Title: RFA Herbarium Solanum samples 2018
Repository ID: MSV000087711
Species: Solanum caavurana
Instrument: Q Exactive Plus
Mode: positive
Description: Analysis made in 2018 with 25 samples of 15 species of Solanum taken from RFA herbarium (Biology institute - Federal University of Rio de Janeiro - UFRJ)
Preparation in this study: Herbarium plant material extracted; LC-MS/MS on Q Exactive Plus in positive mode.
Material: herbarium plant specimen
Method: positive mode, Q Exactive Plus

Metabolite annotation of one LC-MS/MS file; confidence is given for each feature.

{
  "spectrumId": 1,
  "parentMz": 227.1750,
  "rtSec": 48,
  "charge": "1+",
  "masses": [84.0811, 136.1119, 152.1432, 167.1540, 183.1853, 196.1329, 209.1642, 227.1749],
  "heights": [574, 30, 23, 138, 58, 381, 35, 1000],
  "annotation": ["C5H10N+ (loss of C7H13NO2)", "C9H14N+ (loss of C3H9NO2)", "", "C10H19N2+ (loss of C2H4O2)", "C11H23N2+ (loss of CO2)", "C11H18NO2+ (loss of CH5N)", "C12H21N2O+ (loss of H2O)", "precursor"]
}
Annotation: The ion is C12H23N2O2+. Confidence 0.99.

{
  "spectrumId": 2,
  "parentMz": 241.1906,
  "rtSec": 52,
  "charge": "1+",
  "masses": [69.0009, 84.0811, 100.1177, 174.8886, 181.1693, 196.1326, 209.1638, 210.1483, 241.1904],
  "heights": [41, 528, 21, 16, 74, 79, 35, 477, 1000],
  "annotation": ["", "C5H10N+ (loss of C8H15NO2)", "", "", "C11H21N2+ (loss of C2H4O2)", "C11H18NO2+ (loss of C2H7N)", "C12H21N2O+ (loss of CH4O)", "C12H20NO2+ (loss of CH5N)", "precursor"]
}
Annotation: The ion is C13H25N2O2+. Confidence 0.92.

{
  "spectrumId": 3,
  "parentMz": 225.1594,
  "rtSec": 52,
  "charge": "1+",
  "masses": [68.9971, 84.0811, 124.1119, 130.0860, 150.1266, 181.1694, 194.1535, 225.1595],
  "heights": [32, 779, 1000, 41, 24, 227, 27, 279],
  "annotation": ["", "C5H10N+ (loss of C7H11NO2)", "C8H14N+ (loss of C4H7NO2)", "C6H12NO2+ (loss of C6H9N)", "", "C11H21N2+ (loss of CO2)", "", "precursor"]
}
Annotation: The ion is C12H21N2O2+. Confidence 0.96.

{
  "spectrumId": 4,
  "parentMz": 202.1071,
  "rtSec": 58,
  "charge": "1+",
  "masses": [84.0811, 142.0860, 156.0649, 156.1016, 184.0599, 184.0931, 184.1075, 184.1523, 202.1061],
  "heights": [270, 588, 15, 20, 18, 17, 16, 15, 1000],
  "annotation": ["C5H10N+ (loss of C4H6O4)", "C7H12NO2+ (loss of C2H4O2)", "", "", "", "", "", "", "precursor"]
}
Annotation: The ion is C9H16NO4+. Class: Carboxylic acids and derivatives. Confidence 1.00.

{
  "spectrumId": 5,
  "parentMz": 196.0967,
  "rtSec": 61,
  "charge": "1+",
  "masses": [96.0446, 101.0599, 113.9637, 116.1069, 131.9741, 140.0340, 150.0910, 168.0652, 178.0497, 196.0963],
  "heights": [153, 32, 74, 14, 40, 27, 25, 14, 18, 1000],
  "annotation": ["C5H6NO+ (loss of C5H8O2)", "C5H9O2+ (loss of C5H5NO)", "", "", "", "C6H6NO3+ (loss of C4H8)", "C9H12NO+ (loss of CH2O2)", "C8H10NO3+ (loss of C2H4)", "", "precursor"]
}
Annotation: The ion is C10H14NO3+. Confidence 0.99.

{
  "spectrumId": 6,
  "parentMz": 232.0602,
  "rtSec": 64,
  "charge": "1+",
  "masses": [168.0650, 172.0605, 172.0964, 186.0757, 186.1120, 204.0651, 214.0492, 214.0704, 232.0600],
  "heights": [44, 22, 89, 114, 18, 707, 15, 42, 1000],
  "annotation": ["", "", "", "", "", "C11H10NO3+ (loss of CO)", "", "", "precursor"]
}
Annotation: Level 4: C12H9NO4 | [M+H]+.

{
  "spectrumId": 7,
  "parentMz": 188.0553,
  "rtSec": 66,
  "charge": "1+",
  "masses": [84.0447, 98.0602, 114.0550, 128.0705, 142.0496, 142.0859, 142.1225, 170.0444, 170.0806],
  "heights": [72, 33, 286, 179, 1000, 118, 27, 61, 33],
  "annotation": ["C4H6NO+ (loss of C3H4O4)", "", "C5H8NO2+ (loss of C2H2O3)", "", "C6H8NO3+ (loss of CH2O2)", "", "", "C7H8NO4+ (loss of H2O)", ""]
}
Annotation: Ion C7H10NO5+, likely [M+H]+ of C7H9NO5; structure open. Class: Carboxylic acids and derivatives. Confidence 0.87.
Candidates for C7H9NO5 [M+H]+, with the chance of each: 1-(carboxymethyl)-5-oxopyrrolidine-2-carboxylic acid, O=C(O)CN1C(=O)CCC1C(=O)O (0.51); O=C(O)C(=O)C1CNC(C(=O)O)C1 (in silico) (0.04); other (0.45)

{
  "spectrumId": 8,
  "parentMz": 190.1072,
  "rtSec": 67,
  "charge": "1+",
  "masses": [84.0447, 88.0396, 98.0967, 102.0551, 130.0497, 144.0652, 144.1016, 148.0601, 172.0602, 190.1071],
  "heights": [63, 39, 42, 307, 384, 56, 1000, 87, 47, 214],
  "annotation": ["C4H6NO+ (loss of C4H10O3)", "", "C6H12N+ (loss of C2H4O4)", "C4H8NO2+ (loss of C4H8O2)", "C5H8NO3+ (loss of C3H8O)", "C6H10NO3+ (loss of C2H6O)", "C7H14NO2+ (loss of CH2O2)", "C5H10NO4+ (loss of C3H6)", "", "precursor"]
}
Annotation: The ion is C8H16NO4+. Class: Carboxylic acids and derivatives. Confidence 1.00.

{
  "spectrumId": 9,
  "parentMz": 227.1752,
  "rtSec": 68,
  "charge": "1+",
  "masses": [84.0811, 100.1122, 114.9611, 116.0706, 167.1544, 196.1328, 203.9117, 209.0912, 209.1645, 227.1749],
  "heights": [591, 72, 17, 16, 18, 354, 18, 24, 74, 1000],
  "annotation": ["C5H10N+ (loss of C7H13NO2)", "C6H14N+ (loss of C6H9NO2)", "", "", "", "C11H18NO2+ (loss of CH5N)", "", "", "C12H21N2O+ (loss of H2O)", "precursor"]
}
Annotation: The ion is C12H23N2O2+. Confidence 0.99.

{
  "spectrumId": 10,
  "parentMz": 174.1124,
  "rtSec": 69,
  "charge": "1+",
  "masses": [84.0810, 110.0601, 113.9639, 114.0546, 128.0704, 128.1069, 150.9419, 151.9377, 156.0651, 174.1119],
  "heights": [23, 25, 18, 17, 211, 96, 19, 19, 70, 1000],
  "annotation": ["C5H10N+ (loss of C3H6O3)", "C6H8NO+ (loss of C2H8O2)", "", "C5H8NO2+ (loss of C3H8O)", "C6H10NO2+ (loss of C2H6O)", "C7H14NO+ (loss of CH2O2)", "", "", "", "precursor"]
}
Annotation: Ion C8H16NO3+, likely [M+H]+ of C8H15NO3; structure open. Class: Carboxylic acids and derivatives. Confidence 0.93.
Candidates for C8H15NO3 [M+H]+, with the chance of each: 1-(3-hydroxypropyl)pyrrolidine-2-carboxylic acid, O=C(O)C1CCCN1CCCO (0.35); 1-(1-hydroxypropan-2-yl)pyrrolidine-2-carboxylic acid, CC(CO)N1CCCC1C(=O)O (0.04); other (0.61)

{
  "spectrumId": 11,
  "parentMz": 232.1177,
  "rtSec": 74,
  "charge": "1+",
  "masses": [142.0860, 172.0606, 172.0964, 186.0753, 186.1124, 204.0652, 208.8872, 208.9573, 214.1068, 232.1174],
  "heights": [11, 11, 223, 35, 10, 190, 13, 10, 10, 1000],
  "annotation": ["C7H12NO2+ (loss of C3H6O3)", "C7H10NO4+ (loss of C3H8O)", "C8H14NO3+ (loss of C2H4O2)", "C8H12NO4+ (loss of C2H6O)", "C9H16NO3+ (loss of CH2O2)", "", "", "", "C10H16NO4+ (loss of H2O)", "precursor"]
}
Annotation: The ion is C10H18NO5+. Confidence 0.95.

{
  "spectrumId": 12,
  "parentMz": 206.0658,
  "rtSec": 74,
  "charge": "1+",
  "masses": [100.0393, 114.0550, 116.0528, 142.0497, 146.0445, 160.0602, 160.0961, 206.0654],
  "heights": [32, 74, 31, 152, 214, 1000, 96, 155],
  "annotation": ["", "C5H8NO2+ (loss of C2H4O4)", "", "C6H8NO3+ (loss of CH2O2 + H2O)", "C5H8NO4+ (loss of C2H4O2)", "C6H10NO4+ (loss of CH2O2)", "", "precursor"]
}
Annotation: Ion C7H12NO6+, likely [M+H]+ of C7H11NO6; structure open. Class: Carboxylic acids and derivatives. Confidence 0.98.

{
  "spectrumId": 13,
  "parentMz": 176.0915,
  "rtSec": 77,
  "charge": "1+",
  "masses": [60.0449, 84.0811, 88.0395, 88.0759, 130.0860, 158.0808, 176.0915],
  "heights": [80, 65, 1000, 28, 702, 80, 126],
  "annotation": ["C2H6NO+ (loss of C5H8O3)", "C5H10N+ (loss of C2H4O4)", "C3H6NO2+ (loss of C4H8O2)", "", "C6H12NO2+ (loss of CH2O2)", "C7H12NO3+ (loss of H2O)", "precursor"]
}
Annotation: Ion C7H14NO4+, likely [M+H]+ of C7H13NO4; structure open. Class: Carboxylic acids and derivatives. Confidence 0.98.

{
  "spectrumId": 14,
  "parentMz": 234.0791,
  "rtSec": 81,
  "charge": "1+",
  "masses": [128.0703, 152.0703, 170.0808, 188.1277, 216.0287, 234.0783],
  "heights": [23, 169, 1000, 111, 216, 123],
  "annotation": ["", "C8H10NO2+ (loss of CH6O2S)", "C8H12NO3+ (loss of CH4OS)", "", "", "precursor"]
}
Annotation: Formula C9H15NO4S ([M+H]+), rings plus double bonds: 3. No structure assigned.

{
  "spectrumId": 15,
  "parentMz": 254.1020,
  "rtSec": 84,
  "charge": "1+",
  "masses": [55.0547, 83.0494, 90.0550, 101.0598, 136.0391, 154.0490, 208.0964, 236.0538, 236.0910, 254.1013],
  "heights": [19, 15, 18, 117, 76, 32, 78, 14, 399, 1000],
  "annotation": ["C4H7+ (loss of C8H9NO5)", "", "C3H8NO2+ (loss of C9H8O3)", "C5H9O2+ (loss of C7H7NO3)", "C7H6NO2+ (loss of C5H10O3)", "C7H8NO3+ (loss of C5H8O2)", "C11H14NO3+ (loss of CH2O2)", "", "C12H14NO4+ (loss of H2O)", "precursor"]
}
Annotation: Ion C12H16NO5+, likely [M+H]+ of C12H15NO5; structure open. Confidence 0.86.

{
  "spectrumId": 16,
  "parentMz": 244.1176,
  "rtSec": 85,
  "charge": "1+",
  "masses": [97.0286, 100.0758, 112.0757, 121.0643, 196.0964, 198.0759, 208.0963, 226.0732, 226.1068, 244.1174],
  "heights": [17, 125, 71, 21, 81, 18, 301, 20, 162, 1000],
  "annotation": ["C5H5O2+ (loss of C6H13NO3)", "C5H10NO+ (loss of C6H8O4)", "C6H10NO+ (loss of C5H8O4)", "C8H9O+ (loss of C3H9NO4)", "C10H14NO3+ (loss of CH4O2)", "C9H12NO4+ (loss of C2H6O)", "C11H14NO3+ (loss of 2 H2O)", "", "C11H16NO4+ (loss of H2O)", "precursor"]
}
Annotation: The ion is C11H18NO5+. Class: Organooxygen compounds. Confidence 0.99.
Candidates for C11H19NO6 [M+H-H2O]+, with the chance of each: O=C1CCCCN1CC1(O)OC(CO)C(O)C1O (in silico) (0.09); O=C1CCCCN1CC1(O)OCC(O)C(O)C1O (in silico) (0.04); other (0.87)

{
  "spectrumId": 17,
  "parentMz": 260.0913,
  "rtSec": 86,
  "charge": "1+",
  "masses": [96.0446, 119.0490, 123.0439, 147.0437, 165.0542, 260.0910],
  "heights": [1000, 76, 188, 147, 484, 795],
  "annotation": ["C5H6NO+ (loss of C9H8O3)", "C8H7O+ (loss of C6H7NO3)", "C7H7O2+ (loss of C7H7NO2)", "C9H7O2+ (loss of C5H7NO2)", "C9H9O3+ (loss of C5H5NO)", "precursor"]
}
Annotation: Ion C14H14NO4+, likely [M]+ of C14H14NO4; structure open. Confidence 0.91.
Candidates for C14H14NO4 [M]+, with the chance of each: O=C(O)C(Cc1ccc(O)cc1)[n+]1cccc(O)c1 (in silico) (0.21); other (0.79)

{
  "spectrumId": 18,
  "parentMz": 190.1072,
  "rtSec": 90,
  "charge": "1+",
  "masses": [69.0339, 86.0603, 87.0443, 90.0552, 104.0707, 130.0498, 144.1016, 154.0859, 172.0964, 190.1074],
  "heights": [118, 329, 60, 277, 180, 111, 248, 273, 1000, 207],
  "annotation": ["C4H5O+ (loss of C4H11NO3)", "C4H8NO+ (loss of C4H8O3)", "C4H7O2+ (loss of C4H9NO2)", "C3H8NO2+ (loss of C5H8O2)", "C4H10NO2+ (loss of C4H6O2)", "C5H8NO3+ (loss of C3H8O)", "C7H14NO2+ (loss of CH2O2)", "C8H12NO2+ (loss of 2 H2O)", "C8H14NO3+ (loss of H2O)", "precursor"]
}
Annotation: The ion is C8H16NO4+. Confidence 1.00.

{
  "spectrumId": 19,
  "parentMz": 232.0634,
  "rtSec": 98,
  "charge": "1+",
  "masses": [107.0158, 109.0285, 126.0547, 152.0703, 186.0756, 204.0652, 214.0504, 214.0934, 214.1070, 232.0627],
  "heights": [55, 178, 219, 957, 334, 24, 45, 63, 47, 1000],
  "annotation": ["C3H7O2S+ (loss of C6H7NO2)", "C6H5O2+ (loss of C3H9NO2S)", "C6H8NO2+ (loss of C3H6O2S)", "C8H10NO2+ (loss of CH4O2S)", "C8H12NO4+ (loss of CH2S)", "", "", "", "", "precursor"]
}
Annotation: Ion C9H14NO4S+, likely [M+H]+ of C9H13NO4S; structure open. Confidence 0.75.

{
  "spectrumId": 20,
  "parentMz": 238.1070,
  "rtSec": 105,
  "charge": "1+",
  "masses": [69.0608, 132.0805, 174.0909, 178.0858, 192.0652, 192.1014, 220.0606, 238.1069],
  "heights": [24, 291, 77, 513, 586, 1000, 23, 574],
  "annotation": ["", "C9H10N+ (loss of C3H6O4)", "C11H12NO+ (loss of CH2O2 + H2O)", "C10H12NO2+ (loss of C2H4O2)", "C10H10NO3+ (loss of C2H6O)", "C11H14NO2+ (loss of CH2O2)", "", "precursor"]
}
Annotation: Ion C12H16NO4+, likely [M+H]+ of C12H15NO4; structure open. Class: Carboxylic acids and derivatives. Confidence 0.97.
Candidates for C12H15NO4 [M+H]+, with the chance of each: 2-(2-carboxyethylamino)-3-phenylpropanoic acid, O=C(O)CCNC(Cc1ccccc1)C(=O)O (in silico) (0.22); other (0.78)

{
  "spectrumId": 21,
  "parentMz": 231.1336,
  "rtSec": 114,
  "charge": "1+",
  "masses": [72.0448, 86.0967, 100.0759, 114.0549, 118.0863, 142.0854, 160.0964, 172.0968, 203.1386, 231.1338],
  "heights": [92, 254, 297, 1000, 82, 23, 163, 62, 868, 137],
  "annotation": ["C3H6NO+ (loss of C7H13NO3)", "C5H12N+ (loss of C5H7NO4)", "C5H10NO+ (loss of C5H9NO3)", "C5H8NO2+ (loss of C5H11NO2)", "C5H12NO2+ (loss of C5H7NO2)", "", "C7H14NO3+ (loss of C3H5NO)", "C8H14NO3+ (loss of C2H5NO)", "C9H19N2O3+ (loss of CO)", "precursor"]
}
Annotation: Ion C10H19N2O4+, likely [M+H]+ of C10H18N2O4; structure open. Confidence 0.94.
Candidates for C10H18N2O4 [M+H]+, with the chance of each: 2-(3-acetamidopropanoylamino)-3-methylbutanoic acid, CC(=O)NCCC(=O)NC(C(=O)O)C(C)C (in silico) (0.10); other (0.90)

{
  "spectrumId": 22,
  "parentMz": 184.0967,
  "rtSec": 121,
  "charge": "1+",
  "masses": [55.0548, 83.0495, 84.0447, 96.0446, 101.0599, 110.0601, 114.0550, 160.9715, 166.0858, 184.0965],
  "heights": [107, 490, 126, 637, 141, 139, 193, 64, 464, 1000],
  "annotation": ["C4H7+ (loss of C5H7NO3)", "C5H7O+ (loss of C4H7NO2)", "C4H6NO+ (loss of C5H8O2)", "C5H6NO+ (loss of C4H8O2)", "C5H9O2+ (loss of C4H5NO)", "C6H8NO+ (loss of C3H6O2)", "C5H8NO2+ (loss of C4H6O)", "", "C9H12NO2+ (loss of H2O)", "precursor"]
}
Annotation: The ion is C9H14NO3+. Confidence 0.99.

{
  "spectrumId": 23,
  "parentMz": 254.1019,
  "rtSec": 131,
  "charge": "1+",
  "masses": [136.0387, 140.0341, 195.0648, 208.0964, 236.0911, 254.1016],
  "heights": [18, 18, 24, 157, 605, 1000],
  "annotation": ["", "", "", "C11H14NO3+ (loss of CH2O2)", "C12H14NO4+ (loss of H2O)", "precursor"]
}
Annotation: Ion C12H16NO5+, likely [M+H]+ of C12H15NO5; structure open. Class: Carboxylic acids and derivatives. Confidence 0.90.

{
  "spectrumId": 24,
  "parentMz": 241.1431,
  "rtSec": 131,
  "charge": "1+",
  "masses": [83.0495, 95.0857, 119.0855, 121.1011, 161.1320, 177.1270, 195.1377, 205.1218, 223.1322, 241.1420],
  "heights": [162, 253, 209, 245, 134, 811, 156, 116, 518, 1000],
  "annotation": ["C5H7O+ (loss of C8H14O3)", "C7H11+ (loss of C6H10O4)", "C9H11+ (loss of C4H10O4)", "C9H13+ (loss of C4H8O4)", "C12H17+ (loss of CH4O4)", "C12H17O+ (loss of CH2O2 + H2O)", "C12H19O2+ (loss of CH2O2)", "C13H17O2+ (loss of 2 H2O)", "C13H19O3+ (loss of H2O)", "precursor"]
}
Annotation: The ion is C13H21O4+. Confidence 1.00.

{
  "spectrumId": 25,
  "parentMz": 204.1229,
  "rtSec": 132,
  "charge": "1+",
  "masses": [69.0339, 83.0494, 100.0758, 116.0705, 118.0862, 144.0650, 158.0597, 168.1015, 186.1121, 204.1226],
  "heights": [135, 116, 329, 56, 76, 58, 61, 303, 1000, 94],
  "annotation": ["C4H5O+ (loss of C5H13NO3)", "C5H7O+ (loss of C4H11NO3)", "C5H10NO+ (loss of C4H8O3)", "C5H10NO2+ (loss of C4H8O2)", "C5H12NO2+ (loss of C4H6O2)", "C6H10NO3+ (loss of C3H8O)", "", "C9H14NO2+ (loss of 2 H2O)", "C9H16NO3+ (loss of H2O)", "precursor"]
}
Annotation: The ion is C9H18NO4+. Confidence 0.99.

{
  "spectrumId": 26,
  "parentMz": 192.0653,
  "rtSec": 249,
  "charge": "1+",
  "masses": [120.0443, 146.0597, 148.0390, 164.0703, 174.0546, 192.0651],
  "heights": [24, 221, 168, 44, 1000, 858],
  "annotation": ["", "C9H8NO+ (loss of CH2O2)", "C8H6NO2+ (loss of C2H4O)", "C9H10NO2+ (loss of CO)", "C10H8NO2+ (loss of H2O)", "precursor"]
}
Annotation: Ion C10H10NO3+, likely [M+H]+ of C10H9NO3; structure open. Confidence 0.72.

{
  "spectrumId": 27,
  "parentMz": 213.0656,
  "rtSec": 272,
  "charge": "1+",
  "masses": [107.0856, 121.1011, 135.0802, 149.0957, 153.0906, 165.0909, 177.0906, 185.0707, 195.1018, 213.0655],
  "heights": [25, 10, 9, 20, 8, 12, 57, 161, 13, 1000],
  "annotation": ["", "", "", "", "", "", "", "C11H9N2O+ (loss of CO)", "", "precursor"]
}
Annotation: Ion C12H9N2O2+, likely [M+H]+ of C12H8N2O2; structure open. Confidence 0.96.
Candidates for C12H8N2O2 [M+H]+, with the chance of each: 9H-pyrido[3,4-b]indole-3-carboxylic acid, O=C(O)c1cc2c(cn1)[nH]c1ccccc12 (0.22); other (0.78)

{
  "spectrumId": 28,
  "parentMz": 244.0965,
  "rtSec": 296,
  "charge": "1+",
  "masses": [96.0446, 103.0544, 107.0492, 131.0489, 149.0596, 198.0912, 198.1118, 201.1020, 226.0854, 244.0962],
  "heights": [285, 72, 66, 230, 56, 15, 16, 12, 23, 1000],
  "annotation": ["C5H6NO+ (loss of C9H8O2)", "C8H7+ (loss of C6H7NO3)", "C7H7O+ (loss of C7H7NO2)", "C9H7O+ (loss of C5H7NO2)", "C9H9O2+ (loss of C5H5NO)", "C13H12NO+ (loss of CH2O2)", "", "", "C14H12NO2+ (loss of H2O)", "precursor"]
}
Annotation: The ion is C14H14NO3+. Class: Phenylpropanoic acids. Confidence 0.94.
Candidates for C14H14NO3 [M]+, with the chance of each: 2-(3-hydroxypyridin-1-ium-1-yl)-3-phenylpropanoate, O=C(O)C(Cc1ccccc1)[n+]1cccc(O)c1 (0.30); other (0.70)

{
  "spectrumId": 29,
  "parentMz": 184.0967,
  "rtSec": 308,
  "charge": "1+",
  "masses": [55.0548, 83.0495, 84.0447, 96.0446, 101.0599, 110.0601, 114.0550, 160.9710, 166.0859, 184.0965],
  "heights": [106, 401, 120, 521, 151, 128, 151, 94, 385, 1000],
  "annotation": ["C4H7+ (loss of C5H7NO3)", "C5H7O+ (loss of C4H7NO2)", "C4H6NO+ (loss of C5H8O2)", "C5H6NO+ (loss of C4H8O2)", "C5H9O2+ (loss of C4H5NO)", "C6H8NO+ (loss of C3H6O2)", "C5H8NO2+ (loss of C4H6O)", "", "C9H12NO2+ (loss of H2O)", "precursor"]
}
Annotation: The ion is C9H14NO3+. Confidence 0.99.

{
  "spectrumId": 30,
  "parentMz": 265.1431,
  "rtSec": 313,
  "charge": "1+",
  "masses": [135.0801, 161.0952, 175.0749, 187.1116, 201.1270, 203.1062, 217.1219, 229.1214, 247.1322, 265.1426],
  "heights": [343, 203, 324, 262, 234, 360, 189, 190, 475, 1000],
  "annotation": ["C9H11O+ (loss of C6H10O3)", "C11H13O+ (loss of C4H8O3)", "C11H11O2+ (loss of C4H10O2)", "C13H15O+ (loss of C2H6O3)", "C14H17O+ (loss of CH2O2 + H2O)", "C13H15O2+ (loss of C2H6O2)", "C14H17O2+ (loss of CH4O2)", "C15H17O2+ (loss of 2 H2O)", "C15H19O3+ (loss of H2O)", "precursor"]
}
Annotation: Ion C15H21O4+, likely [M+H]+ of C15H20O4; structure open. Confidence 0.83.

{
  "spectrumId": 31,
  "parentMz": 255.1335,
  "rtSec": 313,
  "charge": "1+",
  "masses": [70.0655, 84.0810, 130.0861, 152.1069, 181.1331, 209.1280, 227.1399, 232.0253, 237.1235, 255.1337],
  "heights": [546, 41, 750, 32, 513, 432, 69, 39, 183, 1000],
  "annotation": ["C4H8N+ (loss of C8H11NO4)", "C5H10N+ (loss of C7H9NO4)", "C6H12NO2+ (loss of C6H7NO2)", "C9H14NO+ (loss of C3H5NO3)", "C10H17N2O+ (loss of C2H2O3)", "C11H17N2O2+ (loss of CH2O2)", "", "", "C12H17N2O3+ (loss of H2O)", "precursor"]
}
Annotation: Ion C12H19N2O4+, likely [M+H]+ of C12H18N2O4; structure open. Class: Carboxylic acids and derivatives. Confidence 0.95.

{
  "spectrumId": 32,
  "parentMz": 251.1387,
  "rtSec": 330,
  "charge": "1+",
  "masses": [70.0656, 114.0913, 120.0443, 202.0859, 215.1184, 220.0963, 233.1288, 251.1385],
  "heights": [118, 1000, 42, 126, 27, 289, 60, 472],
  "annotation": ["C4H8N+ (loss of C9H11NO3)", "C6H12NO+ (loss of C7H7NO2)", "C7H6NO+ (loss of C6H13NO2)", "C12H12NO2+ (loss of CH7NO)", "", "C12H14NO3+ (loss of CH5N)", "C13H17N2O2+ (loss of H2O)", "precursor"]
}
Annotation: Ion C13H19N2O3+, likely [M+H]+ of C13H18N2O3; structure open. Class: Benzene and substituted derivatives. Confidence 0.99.
Candidates for C13H18N2O3 [M+H]+, with the chance of each: CNCCCCC(=O)Nc1ccccc1C(=O)O (in silico) (0.21); other (0.79)

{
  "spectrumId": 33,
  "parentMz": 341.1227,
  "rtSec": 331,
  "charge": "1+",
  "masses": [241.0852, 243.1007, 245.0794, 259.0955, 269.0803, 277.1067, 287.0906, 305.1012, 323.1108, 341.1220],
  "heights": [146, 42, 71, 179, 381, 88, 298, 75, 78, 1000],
  "annotation": ["C15H13O3+ (loss of CH8O5)", "C15H15O3+ (loss of CH6O5)", "", "C15H15O4+ (loss of CH6O4)", "C16H13O4+ (loss of H8O4)", "C15H17O5+ (loss of CH2O2 + H2O)", "C16H15O5+ (loss of 3 H2O)", "C16H17O6+ (loss of 2 H2O)", "", "precursor"]
}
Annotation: Ion C16H21O8+, likely [M+H]+ of C16H20O8; structure open. Confidence 0.99.
Candidates for C16H20O8 [M+H]+, with the chance of each: Tetrahydrobostrycin, COc1cc(O)c2c(c1O)C(O)C1CC(C)(O)C(O)C(O)C1C2=O (0.36); Auxarthrol F, COc1cc(O)c2c(c1)C(O)C1(O)CC(C)(O)C(O)C(O)C1C2=O (0.20); Ampelanol, COc1cc(O)c2c(c1)C(O)C1C(C2=O)C(O)C(O)C(C)(O)C1O (0.04); other (0.40)

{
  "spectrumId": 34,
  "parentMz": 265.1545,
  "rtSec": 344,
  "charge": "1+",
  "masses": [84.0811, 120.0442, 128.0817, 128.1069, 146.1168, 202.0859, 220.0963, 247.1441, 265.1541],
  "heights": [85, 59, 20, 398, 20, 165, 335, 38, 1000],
  "annotation": ["C5H10N+ (loss of C9H11NO3)", "C7H6NO+ (loss of C7H15NO2)", "", "C7H14NO+ (loss of C7H7NO2)", "C7H16NO2+ (loss of C7H5NO)", "C12H12NO2+ (loss of C2H9NO)", "C12H14NO3+ (loss of C2H7N)", "C14H19N2O2+ (loss of H2O)", "precursor"]
}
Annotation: Best ion formula, uncertain: C14H21N2O3+. Confidence 0.53.

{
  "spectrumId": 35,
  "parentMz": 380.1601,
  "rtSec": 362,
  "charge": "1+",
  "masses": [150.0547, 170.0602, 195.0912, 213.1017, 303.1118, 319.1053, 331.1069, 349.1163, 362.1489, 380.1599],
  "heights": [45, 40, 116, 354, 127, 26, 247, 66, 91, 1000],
  "annotation": ["C8H8NO2+", "C11H8NO+", "C13H11N2+ (loss of C8H11NO4)", "C13H13N2O+ (loss of C8H9NO3)", "C19H15N2O2+ (loss of C2H7NO2)", "", "C20H15N2O3+ (loss of CH7NO)", "", "C21H20N3O3+ (loss of H2O)", "precursor"]
}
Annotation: Best ion formula, uncertain: C21H22N3O4+. Confidence 0.71.

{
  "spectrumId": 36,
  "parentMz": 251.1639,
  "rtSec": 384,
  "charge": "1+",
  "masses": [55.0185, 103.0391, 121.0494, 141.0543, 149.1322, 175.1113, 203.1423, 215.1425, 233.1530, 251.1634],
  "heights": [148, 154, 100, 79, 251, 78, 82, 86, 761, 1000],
  "annotation": ["C3H3O+ (loss of C12H20O2)", "C4H7O3+ (loss of C11H16)", "", "C7H9O3+ (loss of C8H14)", "C11H17+ (loss of C4H6O3)", "C12H15O+ (loss of C3H8O2)", "C14H19O+ (loss of CH4O2)", "C15H19O+ (loss of 2 H2O)", "C15H21O2+ (loss of H2O)", "precursor"]
}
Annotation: Ion C15H23O3+, likely [M+H]+ of C15H22O3; structure open. Confidence 0.93.

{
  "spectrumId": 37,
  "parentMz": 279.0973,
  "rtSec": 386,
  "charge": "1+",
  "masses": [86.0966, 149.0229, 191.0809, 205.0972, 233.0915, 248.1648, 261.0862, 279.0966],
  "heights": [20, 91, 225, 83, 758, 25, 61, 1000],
  "annotation": ["", "C8H5O3+ (loss of C5H10N2O2)", "C10H11N2O2+ (loss of C3H4O3)", "C11H13N2O2+ (loss of C2H2O3)", "C12H13N2O3+ (loss of CH2O2)", "", "C13H13N2O4+ (loss of H2O)", "precursor"]
}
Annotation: Ion C13H15N2O5+, likely [M+H]+ of C13H14N2O5; structure open. Confidence 0.93.
Candidates for C13H14N2O5 [M+H]+, with the chance of each: Cc1cc2[nH]c(=O)c(=O)n(CC(O)C(=O)O)c2cc1C (in silico) (0.11); other (0.89)

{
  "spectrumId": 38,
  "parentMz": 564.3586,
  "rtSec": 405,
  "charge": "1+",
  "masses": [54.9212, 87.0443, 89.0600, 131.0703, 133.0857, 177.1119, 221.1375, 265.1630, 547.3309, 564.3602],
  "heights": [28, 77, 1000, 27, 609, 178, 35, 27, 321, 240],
  "annotation": ["", "C4H7O2+", "C4H9O2+", "C6H11O3+", "C6H13O3+", "C8H17O4+", "C10H21O5+", "", "C24H51O13+ (loss of NH3)", "precursor"]
}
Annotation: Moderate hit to dodecaethylene glycol, OCCOCCOCCOCCOCCOCCOCCOCCOCCOCCOCCOCCO; C24H50O13 as [M+NH4]+. The formula is firmer than the structure.
